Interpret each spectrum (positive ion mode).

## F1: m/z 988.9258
up to 10%: 151.1477 [C11H19+],377.3761 [C26H49O+],163.1478 [C12H19+],125.1322 [C9H17+],303.3040 [C22H39+],247.2417 [C18H31+],165.1632 [C12H21+],313.2730 [C19H37O3+],603.5306 [C39H71O4+],293.2839 [C20H37O+],177.1636 [C13H21+],395.3506 [C25H47O3+],349.3450 [C24H45O+],221.2262 [C16H29+],359.3640. 10 to 30%: 715.6574 [C47H87O4+],111.1166 [C8H15+],689.6428 [C45H85O4+],577.5175 [C37H69O4+],149.1320 [C11H17+],321.3141 [C22H41O+],137.1321 [C10H17+],687.6262 [C45H83O4+],265.2520 [C18H33O+],605.5481 [C39H73O4+],93.0698 [C7H9+],107.0854 [C8H11+],661.6101 [C43H81O4+],239.2363 [C16H31O+]. over 30%: 95.0854 [C7H11+],109.1010 [C8H13+],97.1011 [C7H13+],633.5793 [C41H77O4+],123.1166 [C9H15+],135.1164 [C10H15+],121.1009 [C9H13+].
triacylglycerol; TG 60:2; C63H118O6; [M+NH4]+. Observed at 4403 s.

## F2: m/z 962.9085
up to 10%: 605.5486 [C39H73O4+],549.4865 [C35H65O4+],137.1323 [C10H17+],135.1166 [C10H15+],717.6739 [C47H89O4+],121.1010 [C9H13+],377.3772 [C26H49O+],151.1478 [C11H19+],633.5797,149.1323,247.2412,313.2727,349.3460,125.1324,311.2933,425.3979,267.2676,165.1632,607.5641,221.2262,635.5945. 10 to 30%: 95.0855 [C7H11+],551.5024 [C35H67O4+],109.1011 [C8H13+],579.5331 [C37H71O4+],97.1012 [C7H13+],239.2365 [C16H31O+],123.1167 [C9H15+],592.6733 [C41H86N+],691.6583 [C45H87O4+],111.1168 [C8H15+],265.2523 [C18H33O+]. over 30%: 689.6431 [C45H85O4+],577.5181 [C37H69O4+],663.6273 [C43H83O4+],661.6110 [C43H81O4+].
[M+NH4]+ of TG 58:1, C61H116O6 (rule-based lipid annotation). Sum composition; the individual chains are not resolved. Observed at 4407 s.

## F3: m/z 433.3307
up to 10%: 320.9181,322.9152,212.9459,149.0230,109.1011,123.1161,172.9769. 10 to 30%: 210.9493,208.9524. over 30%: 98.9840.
Unknown. Observed at 4998 s.

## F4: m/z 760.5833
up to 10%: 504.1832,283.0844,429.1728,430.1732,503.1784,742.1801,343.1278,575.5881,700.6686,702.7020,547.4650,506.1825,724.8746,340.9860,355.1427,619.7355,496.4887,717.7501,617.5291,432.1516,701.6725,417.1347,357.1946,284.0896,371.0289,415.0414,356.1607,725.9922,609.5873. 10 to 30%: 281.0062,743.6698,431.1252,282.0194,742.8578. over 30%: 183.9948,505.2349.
Composition C42H83NO8P+; not identified further. Class: Glycerophospholipids. (p = 0.98). Observed at 5163 s.

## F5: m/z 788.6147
up to 10%: 185.1147,725.6965,729.5947,752.8934,703.1605,745.6663,726.7493,779.7279,753.8390,668.6102,506.3730,647.6000,417.7320,730.7908,634.7551,711.5820,742.9430,700.7841,667.8333,714.6134,532.5592,524.5309,690.6230,395.2437,547.1179,715.7010,716.9424,758.8885,704.0957,746.7875. 10 to 30%: 771.0372,771.7178,770.2761,728.6255. over 30%: 184.0726 [C5H15NO4P+],603.6429 [C42H83O+ (C2H4NO7P lost)].
phosphatidylcholine; PC 36:1; C44H86NO8P; [M+H]+. Observed at 5208 s.

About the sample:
Source: Homo sapiens
Instrument: LTQ Orbitrap Velos
Material: primary lung fibroblasts
Method: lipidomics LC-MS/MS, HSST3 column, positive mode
Time: 36 h
Treatment: mock infection (control)
Study: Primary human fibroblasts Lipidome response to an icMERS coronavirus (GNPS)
